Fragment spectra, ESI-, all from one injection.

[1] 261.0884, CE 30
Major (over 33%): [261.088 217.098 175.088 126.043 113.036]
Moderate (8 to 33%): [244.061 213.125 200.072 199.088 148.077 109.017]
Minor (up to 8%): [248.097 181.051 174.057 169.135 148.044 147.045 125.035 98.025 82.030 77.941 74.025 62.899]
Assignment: The ion is C13H13N2O4-. Class: Carboxylic acids and derivatives. Estimated probability 0.99. tR 4.6 min.
Peak assignments: 82.030 C4H4NO- (C9H9NO3 lost) | 109.017 C5H3NO2-• | 113.036 C4H5N2O2- (C9H8O2 lost) | 126.043 C5H6N2O2-• | 147.045 C9H7O2- (C4H6N2O2 lost) | 148.077 C9H10NO- (C4H3NO3 lost) | 174.057 C10H8NO2- (C3H5NO2 lost) | 175.088 C10H11N2O- (C3H2O3 lost) | 181.051 C9H9O4- (C4H4N2 lost) | 199.088 C12H11N2O- (CH2O3 lost) | 200.072 C12H10NO2- (CH3NO2 lost) | 217.098 C12H13N2O2- (CO2 lost) | 244.061 C13H10NO4- (NH3 lost) | 261.088 C13H13N2O4- precursor

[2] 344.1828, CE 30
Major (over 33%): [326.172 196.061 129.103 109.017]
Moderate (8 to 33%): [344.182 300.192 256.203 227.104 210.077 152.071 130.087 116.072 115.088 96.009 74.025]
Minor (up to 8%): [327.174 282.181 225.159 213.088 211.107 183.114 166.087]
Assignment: Ion C15H26N3O6-, likely [M-H]- of C15H27N3O6; structure open. Class: Polypeptides. Estimated probability 0.99. tR 5.1 min.
Peak assignments: 74.025 C2H4NO2- | 96.009 C4H2NO2- | 109.017 C5H3NO2-• | 115.088 C5H11N2O- | 116.072 C5H10NO2- | 129.103 C6H13N2O- | 130.087 C6H12NO2- | 152.071 C8H10NO2- (C7H16N2O4 lost) | 166.087 C9H12NO2- (C6H14N2O4 lost) | 183.114 C9H15N2O2- (C6H11NO4 lost) | 196.061 C9H10NO4- (C6H16N2O2 lost) | 210.077 C10H12NO4- (C5H14N2O2 lost) | 213.088 C9H13N2O4- (C6H13NO2 lost) | 227.104 C10H15N2O4- (C5H11NO2 lost) | 256.203 C13H26N3O2- (C2O4 lost) | 326.172 C15H24N3O5- (H2O lost) | 344.182 C15H26N3O6- precursor

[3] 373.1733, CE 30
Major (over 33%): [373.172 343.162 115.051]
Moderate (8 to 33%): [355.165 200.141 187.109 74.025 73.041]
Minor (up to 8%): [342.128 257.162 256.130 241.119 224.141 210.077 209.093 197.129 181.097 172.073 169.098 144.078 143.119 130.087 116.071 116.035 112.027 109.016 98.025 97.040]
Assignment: Ion C15H25N4O7-, likely [M-H]- of C15H26N4O7; structure open. Class: Polypeptides. Estimated probability 0.97. tR 4.7 min.
Peak assignments: 73.041 C2H5N2O- | 74.025 C2H4NO2- | 97.040 C4H5N2O- | 98.025 C4H4NO2- | 115.051 C4H7N2O2- | 116.035 C4H6NO3- | 116.071 C5H10NO2- | 130.087 C6H12NO2- | 143.119 C7H15N2O- | 144.078 C5H10N3O2- | 169.098 C8H13N2O2- | 172.073 C6H10N3O3- | 181.097 C9H13N2O2- (C6H12N2O5 lost) | 187.109 C8H15N2O3- (C7H10N2O4 lost) | 197.129 C10H17N2O2- (C5H8N2O5 lost) | 200.141 C9H18N3O2- (C6H7NO5 lost) | 209.093 C10H13N2O3- (C5H12N2O4 lost) | 210.077 C10H12NO4- (C5H13N3O3 lost) | 224.141 C11H18N3O2- (C4H7NO5 lost) | 241.119 C11H17N2O4- (C4H8N2O3 lost) | 256.130 C11H18N3O4- (C4H7NO3 lost) | 257.162 C11H21N4O3- (C4H4O4 lost) | 343.162 C14H23N4O6- (CH2O lost) | 373.172 C15H25N4O7- precursor

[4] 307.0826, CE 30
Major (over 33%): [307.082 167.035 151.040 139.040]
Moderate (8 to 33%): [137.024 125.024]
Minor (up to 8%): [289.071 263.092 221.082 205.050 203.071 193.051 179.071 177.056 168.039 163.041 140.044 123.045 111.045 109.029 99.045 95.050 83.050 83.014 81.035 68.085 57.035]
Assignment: The ion is C15H15O7-. Estimated probability 1.00. tR 5.0 min.
Peak assignments: 81.035 C5H5O- | 99.045 C5H7O2- | 109.029 C6H5O2- (C9H10O5 lost) | 111.045 C6H7O2- (C9H8O5 lost) | 125.024 C6H5O3- (C9H10O4 lost) | 137.024 C7H5O3- (C8H10O4 lost) | 139.040 C7H7O3- (C8H8O4 lost) | 151.040 C8H7O3- (C7H8O4 lost) | 163.041 C9H7O3- (C6H8O4 lost) | 167.035 C8H7O4- (C7H8O3 lost) | 221.082 C12H13O4- (C3H2O3 lost) | 263.092 C14H15O5- (CO2 lost) | 307.082 C15H15O7- precursor

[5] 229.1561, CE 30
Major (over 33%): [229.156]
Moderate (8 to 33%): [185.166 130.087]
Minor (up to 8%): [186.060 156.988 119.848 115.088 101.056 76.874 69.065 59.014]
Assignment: Ion C11H21N2O3-, likely [M-H]- of C11H22N2O3; structure open. Class: Carboxylic acids and derivatives. Estimated probability 0.98. tR 4.8 min.
Peak assignments: 59.014 C2H3O2- (C9H18N2O lost) | 115.088 C5H11N2O- (C6H10O2 lost) | 130.087 C6H12NO2- (C5H9NO lost) | 185.166 C10H21N2O- (CO2 lost) | 229.156 C11H21N2O3- precursor
Possible structures for C11H22N2O3 [M-H]- (probability): Valylleucine, CC(C)CC(NC(=O)C(N)C(C)C)C(=O)O (0.19) | ValylIsoleucine, CCC(C)C(NC(=O)C(N)C(C)C)C(=O)O (0.10) | not listed (0.71)

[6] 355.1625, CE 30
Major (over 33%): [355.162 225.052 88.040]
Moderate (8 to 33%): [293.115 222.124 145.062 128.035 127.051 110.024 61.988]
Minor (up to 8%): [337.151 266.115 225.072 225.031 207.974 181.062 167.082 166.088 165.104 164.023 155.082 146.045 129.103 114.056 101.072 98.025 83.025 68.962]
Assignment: The ion is C15H23N4O6-. Estimated probability 0.94. tR 4.9 min.
Peak assignments: 83.025 C3H3N2O- | 88.040 C3H6NO2- | 98.025 C4H4NO2- | 101.072 C4H9N2O- | 110.024 C5H4NO2- | 114.056 C5H8NO2- | 127.051 C5H7N2O2- | 128.035 C5H6NO3- | 129.103 C6H13N2O- | 145.062 C5H9N2O3- | 146.045 C5H8NO4- | 155.082 C7H11N2O2- | 165.104 C9H13N2O- (C6H10N2O5 lost) | 166.088 C9H12NO2- (C6H11N3O4 lost) | 167.082 C8H11N2O2- (C7H12N2O4 lost) | 181.062 C8H9N2O3- (C7H14N2O3 lost) | 222.124 C11H16N3O2- (C4H7NO4 lost) | 225.052 C9H9N2O5- (C6H14N2O lost) | 266.115 C12H16N3O4- (C3H7NO2 lost) | 337.151 C15H21N4O5- (H2O lost) | 355.162 C15H23N4O6- precursor

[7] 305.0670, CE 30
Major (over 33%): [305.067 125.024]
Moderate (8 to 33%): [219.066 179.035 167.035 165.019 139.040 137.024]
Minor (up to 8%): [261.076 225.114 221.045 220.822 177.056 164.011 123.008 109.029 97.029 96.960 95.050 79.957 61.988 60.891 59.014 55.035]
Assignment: Epigallocatechin, C15H14O7, [M-H]-, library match (level 2). SMILES Oc1cc(O)c2c(c1)OC(c1cc(O)c(O)c(O)c1)C(O)C2. tR 4.8 min.
Peak assignments: 109.029 C6H5O2- (C9H8O5 lost) | 125.024 C6H5O3- (C9H8O4 lost) | 137.024 C7H5O3- (C8H8O4 lost) | 139.040 C7H7O3- (C8H6O4 lost) | 165.019 C8H5O4- (C7H8O3 lost) | 167.035 C8H7O4- (C7H6O3 lost) | 177.056 C10H9O3- (C5H4O4 lost) | 179.035 C9H7O4- (C6H6O3 lost) | 219.066 C12H11O4- (C3H2O3 lost) | 221.045 C11H9O5- (C4H4O2 lost) | 261.076 C14H13O5- (CO2 lost) | 305.067 C15H13O7- precursor

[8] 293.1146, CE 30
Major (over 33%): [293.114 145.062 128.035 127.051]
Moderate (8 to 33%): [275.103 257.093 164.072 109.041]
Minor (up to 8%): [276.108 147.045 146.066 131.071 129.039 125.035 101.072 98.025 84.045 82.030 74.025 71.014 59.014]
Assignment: The ion is C14H17N2O5-. Estimated probability 1.00. May be an in-source fragment of scan 6. tR 5.0 min.
Peak assignments: 109.041 C5H5N2O- (C9H12O4 lost) | 125.035 C5H5N2O2- (C9H12O3 lost) | 127.051 C5H7N2O2- (C9H10O3 lost) | 128.035 C5H6NO3- (C9H11NO2 lost) | 145.062 C5H9N2O3- (C9H8O2 lost) | 147.045 C9H7O2- (C5H10N2O3 lost) | 164.072 C9H10NO2- (C5H7NO3 lost) | 257.093 C14H13N2O3- (2 H2O lost) | 275.103 C14H15N2O4- (H2O lost) | 293.114 C14H17N2O5- precursor

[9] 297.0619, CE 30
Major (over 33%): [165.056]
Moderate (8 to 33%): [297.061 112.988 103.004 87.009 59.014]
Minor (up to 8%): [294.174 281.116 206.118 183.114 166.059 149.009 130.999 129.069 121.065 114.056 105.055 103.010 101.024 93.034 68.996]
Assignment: Ion C13H13O8-, likely [M-H]- of C13H14O8; structure open. Estimated probability 1.00. tR 5.1 min.
Peak assignments: 59.014 C2H3O2- | 87.009 C3H3O3- | 103.004 C3H3O4- (C10H10O4 lost) | 112.988 C4HO4- (C9H12O4 lost) | 165.056 C9H9O3- (C4H4O5 lost) | 297.061 C13H13O8- precursor
Possible structures for C13H14O8 [M-H]- (probability): O=C(CCc1ccc(O)cc1)OC(C(=O)O)C(O)C(=O)O (in silico) (0.12) | not listed (0.88)

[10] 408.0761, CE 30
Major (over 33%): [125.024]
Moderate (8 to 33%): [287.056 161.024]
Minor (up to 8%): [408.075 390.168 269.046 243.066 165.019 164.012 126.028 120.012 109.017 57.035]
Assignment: Ion C18H18NO8S-, likely [M-H]- of C18H19NO8S; structure open. Estimated probability 0.97. tR 4.7 min.
Peak assignments: 125.024 C6H5O3- | 161.024 C9H5O3- | 287.056 C15H11O6- (C3H7NO2S lost) | 408.075 C18H18NO8S- precursor

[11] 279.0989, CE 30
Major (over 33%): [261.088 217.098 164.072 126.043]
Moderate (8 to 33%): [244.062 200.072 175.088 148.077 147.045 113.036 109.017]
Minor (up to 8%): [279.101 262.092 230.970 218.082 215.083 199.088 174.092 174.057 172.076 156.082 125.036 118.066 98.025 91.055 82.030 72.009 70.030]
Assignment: Putatively Asp-Phe (C13H16N2O5, [M-H]-): C(=O)(O)CC(N)C(O)=NC(Cc1ccccc1)C(=O)O. tR 4.8 min.
Peak assignments: 70.030 C3H4NO- | 72.009 C2H2NO2- | 82.030 C4H4NO- (C9H11NO4 lost) | 91.055 C7H7- (C6H8N2O5 lost) | 98.025 C4H4NO2- (C9H11NO3 lost) | 109.017 C5H3NO2-• | 113.036 C4H5N2O2- (C9H10O3 lost) | 118.066 C8H8N- (C5H7NO5 lost) | 126.043 C5H6N2O2-• | 147.045 C9H7O2- (C4H8N2O3 lost) | 148.077 C9H10NO- (C4H5NO4 lost) | 164.072 C9H10NO2- (C4H5NO3 lost) | 172.076 C11H10NO- (C2H5NO4 lost) | 174.057 C10H8NO2- (C3H7NO3 lost) | 174.092 C11H12NO- (C2H3NO4 lost) | 175.088 C10H11N2O- (C3H4O4 lost) | 199.088 C12H11N2O- (CH4O4 lost) | 200.072 C12H10NO2- (CH5NO3 lost) | 215.083 C12H11N2O2- (CH2O2 + H2O lost) | 217.098 C12H13N2O2- (CH2O3 lost) | 244.062 C13H10NO4- (H2O + NH3 lost) | 261.088 C13H13N2O4- (H2O lost) | 279.101 C13H15N2O5- precursor

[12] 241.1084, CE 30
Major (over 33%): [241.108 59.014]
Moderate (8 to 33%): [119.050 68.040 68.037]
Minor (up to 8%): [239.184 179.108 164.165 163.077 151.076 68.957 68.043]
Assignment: The ion is C12H17O5-. Estimated probability 0.99. tR 4.9 min.
Peak assignments: 59.014 C2H3O2- (C10H14O3 lost) | 119.050 C8H7O- (C4H10O4 lost) | 151.076 C9H11O2- (C3H6O3 lost) | 163.077 C10H11O2- (C2H6O3 lost) | 179.108 C11H15O2- (CH2O3 lost) | 241.108 C12H17O5- precursor

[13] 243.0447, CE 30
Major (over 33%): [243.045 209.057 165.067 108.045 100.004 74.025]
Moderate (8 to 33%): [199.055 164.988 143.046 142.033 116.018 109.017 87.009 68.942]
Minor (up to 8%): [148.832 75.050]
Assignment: Ion C9H11N2O4S-, likely [M-H]- of C9H12N2O4S; structure open. Class: Carboxylic acids and derivatives. Estimated probability 0.72. tR 4.6 min.
Peak assignments: 74.025 C2H4NO2- (C7H7NO2S lost) | 87.009 C3H3O3- (C6H8N2OS lost) | 100.004 C3H2NO3- (C6H9NOS lost) | 108.045 C6H6NO- (C3H5NO3S lost) | 109.017 C5H3NO2-• | 116.018 C4H6NOS- (C5H5NO3 lost) | 142.033 C6H8NOS- (C3H3NO3 lost) | 143.046 C5H7N2O3- (C4H4OS lost) | 165.067 C8H9N2O2- (CH2O2S lost) | 199.055 C8H11N2O2S- (CO2 lost) | 209.057 C9H9N2O4- (H2S lost) | 243.045 C9H11N2O4S- precursor
Possible structures for C9H12N2O4S [M-H]- (probability): O=C(O)CNC(=O)C1CSC2CCC(=O)N21 (in silico) (0.20) | not listed (0.80)

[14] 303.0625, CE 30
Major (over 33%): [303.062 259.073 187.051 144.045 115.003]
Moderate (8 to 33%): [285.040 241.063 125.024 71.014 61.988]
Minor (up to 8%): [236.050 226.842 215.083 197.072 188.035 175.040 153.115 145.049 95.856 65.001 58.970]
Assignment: The ion is C14H11N2O6-. Estimated probability 1.00. tR 5.0 min.
Peak assignments: 71.014 C3H3O2- | 115.003 C4H3O4- (C10H8N2O2 lost) | 125.024 C6H5O3- (C8H6N2O3 lost) | 144.045 C9H6NO- (C5H5NO5 lost) | 175.040 C10H7O3- (C4H4N2O3 lost) | 187.051 C10H7N2O2- (C4H4O4 lost) | 188.035 C10H6NO3- (C4H5NO3 lost) | 259.073 C13H11N2O4- (CO2 lost) | 303.062 C14H11N2O6- precursor

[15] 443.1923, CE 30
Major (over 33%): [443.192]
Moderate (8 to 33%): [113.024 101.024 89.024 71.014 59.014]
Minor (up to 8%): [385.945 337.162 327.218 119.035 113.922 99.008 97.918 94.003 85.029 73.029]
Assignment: Ion C21H31O10-, likely [M-H]- of C21H32O10; structure open. Class: Prenol lipids. Estimated probability 0.97. tR 4.9 min.
Peak assignments: 59.014 C2H3O2- | 71.014 C3H3O2- | 73.029 C3H5O2- | 85.029 C4H5O2- | 89.024 C3H5O3- | 99.008 C4H3O3- | 101.024 C4H5O3- | 113.024 C5H5O3- | 119.035 C4H7O4- | 327.218 C18H31O5- (C3O5 lost) | 443.192 C21H31O10- precursor
Possible structures for C21H32O10 [M-H]- (probability): dihydrophaseic acid 4-O-glucoside, CC(C=CC1(O)C2(C)COC1(C)CC(OC1OC(CO)C(O)C(O)C1O)C2)=CC(=O)O (0.16) | not listed (0.84)

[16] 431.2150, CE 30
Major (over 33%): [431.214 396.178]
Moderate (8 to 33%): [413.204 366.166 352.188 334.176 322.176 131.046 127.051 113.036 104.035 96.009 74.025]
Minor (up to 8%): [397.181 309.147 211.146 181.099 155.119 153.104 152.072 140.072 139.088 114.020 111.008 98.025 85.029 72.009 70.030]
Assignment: Ion C18H31N4O8-, likely [M-H]- of C18H32N4O8; structure open. Class: Polypeptides. Estimated probability 0.97. tR 4.9 min.
Peak assignments: 70.030 C3H4NO- | 72.009 C2H2NO2- | 74.025 C2H4NO2- | 85.029 C4H5O2- | 96.009 C4H2NO2- | 98.025 C4H4NO2- | 104.035 C3H6NO3- | 111.008 C5H3O3- | 113.036 C4H5N2O2- | 114.020 C4H4NO3- | 127.051 C5H7N2O2- | 131.046 C4H7N2O3- | 139.088 C7H11N2O- | 140.072 C7H10NO2- | 152.072 C8H10NO2- | 153.104 C8H13N2O- | 155.119 C8H15N2O- | 181.099 C9H13N2O2- | 211.146 C11H19N2O2- | 334.176 C17H24N3O4- (CH7NO4 lost) | 352.188 C17H26N3O5- (CH5NO3 lost) | 366.166 C17H24N3O6- (CH7NO2 lost) | 396.178 C18H26N3O7- (H2O + NH3 lost) | 413.204 C18H29N4O7- (H2O lost) | 431.214 C18H31N4O8- precursor
Possible structures for C18H32N4O8 [M-H]- (probability): Asp-Leu-Val-Ser, CC(C)CC(NC(=O)C(N)CC(=O)O)C(=O)NC(C(=O)NC(CO)C(=O)O)C(C)C (0.15) | CCC(C)C(NC(=O)C(NC(=O)C(N)CC(=O)O)C(C)C)C(=O)NC(CO)C(=O)O (in silico) (0.04) | CC(C)CC(NC(=O)C(NC(=O)C(N)CC(=O)O)C(C)C)C(=O)NC(CO)C(=O)O (in silico) (0.03) | not listed (0.78)

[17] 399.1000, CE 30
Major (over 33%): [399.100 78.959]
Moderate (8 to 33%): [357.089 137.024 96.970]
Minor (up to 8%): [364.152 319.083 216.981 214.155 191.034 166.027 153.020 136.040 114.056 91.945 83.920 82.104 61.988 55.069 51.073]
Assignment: Ion C13H24N2O8PS-, likely [M-H]- of C13H25N2O8PS; structure open. Estimated probability 0.95. tR 4.8 min.
Peak assignments: 78.959 O3P- | 96.970 H2O4P- | 136.040 C7H6NO2- | 137.024 C7H5O3- | 166.027 C4H9NO4P- | 357.089 C11H22N2O7PS- (C2H2O lost) | 399.100 C13H24N2O8PS- precursor
Possible structures for C13H25N2O8PS [M-H]- (probability): S-acetylphosphopantotheine, CC(=O)SCCNC(=O)CCNC(=O)C(O)C(C)(C)COP(=O)(O)O (0.45) | not listed (0.55)

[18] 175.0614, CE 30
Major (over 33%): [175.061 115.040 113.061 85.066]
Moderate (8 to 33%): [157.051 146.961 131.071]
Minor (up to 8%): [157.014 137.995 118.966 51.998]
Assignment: 2-Isopropylmalic acid, C7H12O5, [M-H]-, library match (level 2). SMILES CC(C)C(O)(CC(=O)O)C(=O)O. Belongs to Lipids and lipid-like molecules / Fatty Acyls. tR 5.0 min.
Peak assignments: 85.066 C5H9O- (C2H2O4 lost) | 113.061 C6H9O2- (CH2O3 lost) | 115.040 C5H7O3- (C2H4O2 lost) | 131.071 C6H11O3- (CO2 lost) | 157.051 C7H9O4- (H2O lost) | 175.061 C7H11O5- precursor

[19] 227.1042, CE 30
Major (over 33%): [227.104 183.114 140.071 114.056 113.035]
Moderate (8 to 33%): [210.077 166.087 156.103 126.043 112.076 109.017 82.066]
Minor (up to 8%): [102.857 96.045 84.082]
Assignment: Ion C10H15N2O4-, likely [M-H]- of C10H16N2O4; structure open. Estimated probability 0.91. tR 4.7 min.
Peak assignments: 82.066 C5H8N- (C5H7NO4 lost) | 84.082 C5H10N- (C5H5NO4 lost) | 96.045 C5H6NO- (C5H9NO3 lost) | 109.017 C5H3NO2-• | 112.076 C6H10NO- (C4H5NO3 lost) | 113.035 C4H5N2O2- (C6H10O2 lost) | 114.056 C5H8NO2- (C5H7NO2 lost) | 126.043 C5H6N2O2-• | 140.071 C7H10NO2- (C3H5NO2 lost) | 156.103 C8H14NO2- (C2HNO2 lost) | 166.087 C9H12NO2- (CH3NO2 lost) | 183.114 C9H15N2O2- (CO2 lost) | 210.077 C10H12NO4- (NH3 lost) | 227.104 C10H15N2O4- precursor

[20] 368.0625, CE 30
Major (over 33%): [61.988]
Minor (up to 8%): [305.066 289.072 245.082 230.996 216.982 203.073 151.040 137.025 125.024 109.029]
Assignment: The ion is best explained as C15H14NO10-. tR 4.9 min.

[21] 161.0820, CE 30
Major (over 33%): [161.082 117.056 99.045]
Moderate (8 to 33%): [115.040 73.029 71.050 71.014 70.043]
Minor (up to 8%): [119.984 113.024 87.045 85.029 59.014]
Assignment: The ion is C7H13O4-. Estimated probability 1.00. tR 5.1 min.
Peak assignments: 59.014 C2H3O2- (C5H10O2 lost) | 71.014 C3H3O2- (C4H10O2 lost) | 71.050 C4H7O- (C3H6O3 lost) | 73.029 C3H5O2- (C4H8O2 lost) | 85.029 C4H5O2- (C3H8O2 lost) | 87.045 C4H7O2- (C3H6O2 lost) | 99.045 C5H7O2- (C2H6O2 lost) | 113.024 C5H5O3- (C2H8O lost) | 115.040 C5H7O3- (C2H6O lost) | 117.056 C5H9O3- (C2H4O lost) | 161.082 C7H13O4- precursor

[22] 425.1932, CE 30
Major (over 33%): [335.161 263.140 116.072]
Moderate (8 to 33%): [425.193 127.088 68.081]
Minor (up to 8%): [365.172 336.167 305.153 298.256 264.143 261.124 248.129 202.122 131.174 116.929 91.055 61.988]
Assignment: Tentative composition C20H29N2O8-. Estimated probability 0.85. tR 5.0 min.
Peak assignments: 91.055 C7H7- | 116.072 C5H10NO2- | 127.088 C6H11N2O- | 248.129 C14H18NO3- (C6H11NO5 lost) | 263.140 C14H19N2O3- (C6H10O5 lost) | 335.161 C17H23N2O5- (C3H6O3 lost) | 365.172 C18H25N2O6- (C2H4O2 lost) | 425.193 C20H29N2O8- precursor
Possible structures for C20H30N2O8 [M-H]- (probability): CC(C)C(NC(=O)C(N)Cc1ccccc1)C(=O)OCC1OC(O)C(O)C(O)C1O (0.23) | CC(C)C(NC(=O)C(Cc1ccccc1)NCC(=O)C(O)C(O)C(O)CO)C(=O)O (in silico) (0.07) | not listed (0.70)

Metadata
Instrument: Thermo Scientific Q Exactive Plus
Accession: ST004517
